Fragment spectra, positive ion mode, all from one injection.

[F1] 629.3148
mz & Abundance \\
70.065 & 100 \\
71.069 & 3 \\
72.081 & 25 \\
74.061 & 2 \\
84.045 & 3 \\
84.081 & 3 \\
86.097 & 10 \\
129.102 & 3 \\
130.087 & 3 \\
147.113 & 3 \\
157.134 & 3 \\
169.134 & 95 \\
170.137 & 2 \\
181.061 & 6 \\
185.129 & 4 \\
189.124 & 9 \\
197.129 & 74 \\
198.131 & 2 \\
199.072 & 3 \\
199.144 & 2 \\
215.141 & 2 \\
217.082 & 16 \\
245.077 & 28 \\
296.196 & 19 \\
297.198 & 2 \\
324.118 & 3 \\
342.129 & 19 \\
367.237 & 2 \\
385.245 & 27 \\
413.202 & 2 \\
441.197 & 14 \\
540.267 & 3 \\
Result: Likely formula C27H44N6O11 ([M+H]+, ion C27H45N6O11+). Likely class: Polypeptides. Retention 2.2 min.
Fragment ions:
- 441.197 C19H29N4O8+
- 296.196 C15H26N3O3+
- 245.077 C9H13N2O6+
- 217.082 C8H13N2O5+
- 197.129 C10H17N2O2+
- 189.124 C8H17N2O3+
- 181.061 C8H9N2O3+
- 169.134 C9H17N2O+
- 86.097 C5H12N+
- 72.081 C4H10N+
- 70.065 C4H8N+
Chance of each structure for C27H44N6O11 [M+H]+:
- CC(NC(=O)C(NC(=O)C(NC(=O)C1CCCN1C(=O)C(CCC(=O)O)NC(=O)C(N)CC(=O)O)C(C)C)C(C)C)C(=O)O (in silico): 13%
- not listed: 87%

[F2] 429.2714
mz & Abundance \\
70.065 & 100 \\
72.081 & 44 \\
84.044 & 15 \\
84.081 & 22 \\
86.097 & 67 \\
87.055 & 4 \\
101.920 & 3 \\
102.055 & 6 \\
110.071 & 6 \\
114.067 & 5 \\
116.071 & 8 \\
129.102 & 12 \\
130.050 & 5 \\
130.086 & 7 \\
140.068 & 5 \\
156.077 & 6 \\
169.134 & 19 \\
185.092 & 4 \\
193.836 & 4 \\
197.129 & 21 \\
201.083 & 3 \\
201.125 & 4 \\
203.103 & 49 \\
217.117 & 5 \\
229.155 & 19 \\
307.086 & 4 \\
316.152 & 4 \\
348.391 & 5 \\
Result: Likely formula C20H36N4O6 ([M+H]+, ion C20H37N4O6+). Retention 2.0 min.
Fragment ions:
- 316.152 C13H22N3O6+
- 229.155 C11H21N2O3+
- 203.103 C8H15N2O4+
- 197.129 C10H17N2O2+
- 185.092 C8H13N2O3+
- 169.134 C9H17N2O+
- 156.077 C6H10N3O2+
- 130.086 C6H12NO2+
- 130.050 C5H8NO3+
- 129.102 C6H13N2O+
- 116.071 C5H10NO2+
- 114.067 C4H8N3O+
- 110.071 C5H8N3+
- 102.055 C4H8NO2+
- 86.097 C5H12N+
- 84.081 C5H10N+
- 84.044 C4H6NO+
- 72.081 C4H10N+
- 70.065 C4H8N+

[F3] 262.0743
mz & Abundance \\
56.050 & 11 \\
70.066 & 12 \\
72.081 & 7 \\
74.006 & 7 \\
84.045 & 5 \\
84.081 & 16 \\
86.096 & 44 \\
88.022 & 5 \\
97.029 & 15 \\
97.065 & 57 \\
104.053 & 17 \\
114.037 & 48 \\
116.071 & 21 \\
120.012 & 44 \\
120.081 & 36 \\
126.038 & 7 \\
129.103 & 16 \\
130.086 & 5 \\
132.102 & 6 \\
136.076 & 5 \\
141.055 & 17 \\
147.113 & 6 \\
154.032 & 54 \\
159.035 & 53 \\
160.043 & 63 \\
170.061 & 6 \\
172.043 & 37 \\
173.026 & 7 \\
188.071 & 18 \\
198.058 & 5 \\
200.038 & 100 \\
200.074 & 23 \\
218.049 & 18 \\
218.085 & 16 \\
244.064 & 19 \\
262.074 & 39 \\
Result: Likely formula C10H15NO5S ([M+H]+, ion C10H16NO5S+). Retention 1.9 min.
Fragment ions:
- 262.074 C10H16NO5S+ (precursor)
- 244.064 C10H14NO4S+ (loss of H2O)
- 218.085 C9H16NO3S+ (loss of CO2)
- 218.049 C8H12NO4S+ (loss of C2H4O)
- 200.074 C9H14NO2S+ (loss of CH2O3)
- 200.038 C8H10NO3S+ (loss of C2H6O2)
- 198.058 C9H12NO2S+ (loss of CH2O2 + H2O)
- 173.026 C7H9O3S+ (loss of C3H7NO2)
- 172.043 C7H10NO2S+ (loss of C3H6O3)
- 160.043 C6H10NO2S+
- 154.032 C7H8NOS+
- 141.055 C7H9O3+
- 136.076 C8H10NO+
- 132.102 C6H14NO2+
- 130.086 C6H12NO2+
- 126.038 C6H8NS+
- 120.081 C8H10N+
- 120.012 C3H6NO2S+
- 116.071 C5H10NO2+
- 114.037 C5H8NS+
- 104.053 C4H10NS+
- 97.065 C6H9O+
- 97.029 C5H5O2+
- 88.022 C3H6NS+
- 86.096 C5H12N+
- 84.081 C5H10N+
- 84.045 C4H6NO+
- 74.006 C2H4NS+
- 72.081 C4H10N+
- 70.066 C4H8N+
- 56.050 C3H6N+

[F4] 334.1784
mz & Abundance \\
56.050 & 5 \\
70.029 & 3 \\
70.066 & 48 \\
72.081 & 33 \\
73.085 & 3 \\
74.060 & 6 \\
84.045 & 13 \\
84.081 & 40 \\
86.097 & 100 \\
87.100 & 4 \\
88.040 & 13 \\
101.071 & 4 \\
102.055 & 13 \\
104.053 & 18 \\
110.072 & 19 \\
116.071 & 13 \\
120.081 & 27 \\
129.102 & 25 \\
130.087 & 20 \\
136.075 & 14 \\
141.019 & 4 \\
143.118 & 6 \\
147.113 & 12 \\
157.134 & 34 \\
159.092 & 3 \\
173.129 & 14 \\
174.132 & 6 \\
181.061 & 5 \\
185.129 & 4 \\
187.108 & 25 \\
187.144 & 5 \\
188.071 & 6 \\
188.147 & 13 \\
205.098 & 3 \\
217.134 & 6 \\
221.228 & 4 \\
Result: Likely formula C14H27N3O4S ([M+H]+, ion C14H28N3O4S+). Retention 2.0 min.
Fragment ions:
- 217.134 C13H17N2O+
- 188.147 C10H22NS+
- 187.144 C9H19N2O2+
- 187.108 C8H15N2O3+
- 185.129 C9H17N2O2+
- 181.061 C8H9N2O3+
- 173.129 C8H17N2O2+
- 157.134 C8H17N2O+
- 147.113 C6H15N2O2+
- 143.118 C7H15N2O+
- 136.075 C8H10NO+
- 130.087 C6H12NO2+
- 129.102 C6H13N2O+
- 120.081 C8H10N+
- 116.071 C5H10NO2+
- 110.072 C5H8N3+
- 104.053 C4H10NS+
- 102.055 C4H8NO2+
- 88.040 C3H6NO2+
- 86.097 C5H12N+
- 84.081 C5H10N+
- 84.045 C4H6NO+
- 74.060 C3H8NO+
- 72.081 C4H10N+
- 70.066 C4H8N+
- 56.050 C3H6N+
Chance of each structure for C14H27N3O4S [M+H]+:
- Ala-Ile-Met, CCC(C)C(NC(=O)C(C)N)C(=O)NC(CCSC)C(=O)O: 30%
- Ala-Leu-Met, CSCCC(NC(=O)C(CC(C)C)NC(=O)C(C)N)C(=O)O: 8%
- not listed: 62%

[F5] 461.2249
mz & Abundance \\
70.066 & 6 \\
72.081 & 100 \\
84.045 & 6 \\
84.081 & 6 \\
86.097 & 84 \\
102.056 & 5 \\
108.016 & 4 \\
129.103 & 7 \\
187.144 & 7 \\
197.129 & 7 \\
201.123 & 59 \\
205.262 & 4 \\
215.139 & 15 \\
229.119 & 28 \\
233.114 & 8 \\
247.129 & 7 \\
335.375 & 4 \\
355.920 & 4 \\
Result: Likely formula C19H32N4O9 ([M+H]+, ion C19H33N4O9+). Retention 1.8 min.
Fragment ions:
- 247.129 C10H19N2O5+
- 233.114 C9H17N2O5+
- 229.119 C10H17N2O4+
- 215.139 C10H19N2O3+
- 201.123 C9H17N2O3+
- 197.129 C10H17N2O2+
- 187.144 C9H19N2O2+
- 129.103 C6H13N2O+
- 102.056 C4H8NO2+
- 86.097 C5H12N+
- 84.081 C5H10N+
- 84.045 C4H6NO+
- 72.081 C4H10N+
- 70.066 C4H8N+

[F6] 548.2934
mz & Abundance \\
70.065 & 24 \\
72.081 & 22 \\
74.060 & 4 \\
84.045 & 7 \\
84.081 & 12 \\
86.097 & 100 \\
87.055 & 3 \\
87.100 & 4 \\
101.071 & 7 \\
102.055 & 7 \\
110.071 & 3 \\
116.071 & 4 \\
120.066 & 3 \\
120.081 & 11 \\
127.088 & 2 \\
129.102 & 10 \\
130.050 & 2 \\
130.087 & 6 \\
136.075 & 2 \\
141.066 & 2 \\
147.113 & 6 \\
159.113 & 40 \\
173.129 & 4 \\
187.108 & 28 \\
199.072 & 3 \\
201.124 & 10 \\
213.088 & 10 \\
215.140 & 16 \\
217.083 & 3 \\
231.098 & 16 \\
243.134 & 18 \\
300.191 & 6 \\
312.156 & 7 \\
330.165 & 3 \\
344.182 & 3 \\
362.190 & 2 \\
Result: Likely formula C23H41N5O10 ([M+H]+, ion C23H42N5O10+). Retention 2.3 min.
Fragment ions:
- 312.156 C14H22N3O5+
- 300.191 C14H26N3O4+
- 243.134 C11H19N2O4+
- 231.098 C9H15N2O5+
- 215.140 C10H19N2O3+
- 213.088 C9H13N2O4+
- 201.124 C9H17N2O3+
- 187.108 C8H15N2O3+
- 159.113 C7H15N2O2+
- 147.113 C6H15N2O2+
- 130.087 C6H12NO2+
- 129.102 C6H13N2O+
- 120.081 C8H10N+
- 102.055 C4H8NO2+
- 101.071 C4H9N2O+
- 86.097 C5H12N+
- 84.081 C5H10N+
- 84.045 C4H6NO+
- 72.081 C4H10N+
- 70.065 C4H8N+
Chance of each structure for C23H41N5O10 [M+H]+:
- CC(C)CC(NC(=O)C(NC(=O)C(N)CO)C(C)C)C(=O)NC(CCC(=O)O)C(=O)NC(C(=O)O)C(C)O (in silico): 14%
- not listed: 86%

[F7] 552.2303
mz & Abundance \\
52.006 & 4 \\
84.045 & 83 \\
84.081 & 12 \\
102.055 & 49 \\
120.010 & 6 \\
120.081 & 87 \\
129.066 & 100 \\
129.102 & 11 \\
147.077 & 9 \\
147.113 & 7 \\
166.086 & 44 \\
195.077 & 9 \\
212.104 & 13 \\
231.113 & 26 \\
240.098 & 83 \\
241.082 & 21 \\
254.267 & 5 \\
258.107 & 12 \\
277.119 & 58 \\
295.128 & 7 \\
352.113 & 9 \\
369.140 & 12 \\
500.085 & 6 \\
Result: Likely formula C24H33N5O10 ([M+H]+, ion C24H34N5O10+). Likely class: Polypeptides. Retention 1.8 min.
Fragment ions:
- 369.140 C15H21N4O7+
- 352.113 C15H18N3O7+
- 295.128 C14H19N2O5+
- 277.119 C14H17N2O4+
- 258.107 C10H16N3O5+
- 241.082 C10H13N2O5+
- 240.098 C10H14N3O4+
- 231.113 C13H15N2O2+
- 212.104 C9H14N3O3+
- 195.077 C9H11N2O3+
- 166.086 C9H12NO2+
- 147.113 C6H15N2O2+
- 147.077 C5H11N2O3+
- 129.102 C6H13N2O+
- 129.066 C5H9N2O2+
- 120.081 C8H10N+
- 102.055 C4H8NO2+
- 84.081 C5H10N+
- 84.045 C4H6NO+
Chance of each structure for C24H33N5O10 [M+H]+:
- NC(=O)CCC(NC(=O)C(N)CCC(=O)O)C(=O)NC(CCC(=O)O)C(=O)NC(Cc1ccccc1)C(=O)O (in silico): 7%
- NC(=O)CCC(N)C(=O)NC(CCC(=O)O)C(=O)NC(CCC(=O)O)C(=O)NC(Cc1ccccc1)C(=O)O (in silico): 4%
- not listed: 89%

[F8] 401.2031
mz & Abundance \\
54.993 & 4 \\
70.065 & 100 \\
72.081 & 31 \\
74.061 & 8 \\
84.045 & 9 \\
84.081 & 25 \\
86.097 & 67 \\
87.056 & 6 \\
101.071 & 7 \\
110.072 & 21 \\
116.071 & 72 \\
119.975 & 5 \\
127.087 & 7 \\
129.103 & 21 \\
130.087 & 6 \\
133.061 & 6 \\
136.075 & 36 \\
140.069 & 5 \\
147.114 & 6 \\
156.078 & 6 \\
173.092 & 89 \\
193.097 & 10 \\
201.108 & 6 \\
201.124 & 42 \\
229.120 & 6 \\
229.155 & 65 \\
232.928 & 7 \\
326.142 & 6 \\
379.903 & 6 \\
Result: Likely formula C17H28N4O7 ([M+H]+, ion C17H29N4O7+). Retention 1.8 min.
Fragment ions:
- 229.155 C11H21N2O3+
- 229.120 C10H17N2O4+
- 201.124 C9H17N2O3+
- 193.097 C10H13N2O2+
- 173.092 C7H13N2O3+
- 147.114 C6H15N2O2+
- 136.075 C8H10NO+
- 133.061 C4H9N2O3+
- 130.087 C6H12NO2+
- 129.103 C6H13N2O+
- 127.087 C6H11N2O+
- 116.071 C5H10NO2+
- 110.072 C5H8N3+
- 101.071 C4H9N2O+
- 87.056 C3H7N2O+
- 86.097 C5H12N+
- 84.081 C5H10N+
- 84.045 C4H6NO+
- 74.061 C3H8NO+
- 72.081 C4H10N+
- 70.065 C4H8N+
Chance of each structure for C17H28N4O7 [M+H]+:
- CC(C)CC(N)C(=O)NC(CC(=O)O)C(=O)N1CCCC1C(=O)NCC(=O)O (in silico): 5%
- CC(C)CC(NC(=O)C(N)CC(=O)O)C(=O)N1CCCC1C(=O)NCC(=O)O (in silico): 4%
- CCC(C)C(NC(=O)C(N)CC(=O)O)C(=O)N1CCCC1C(=O)NCC(=O)O (in silico): 3%
- not listed: 88%
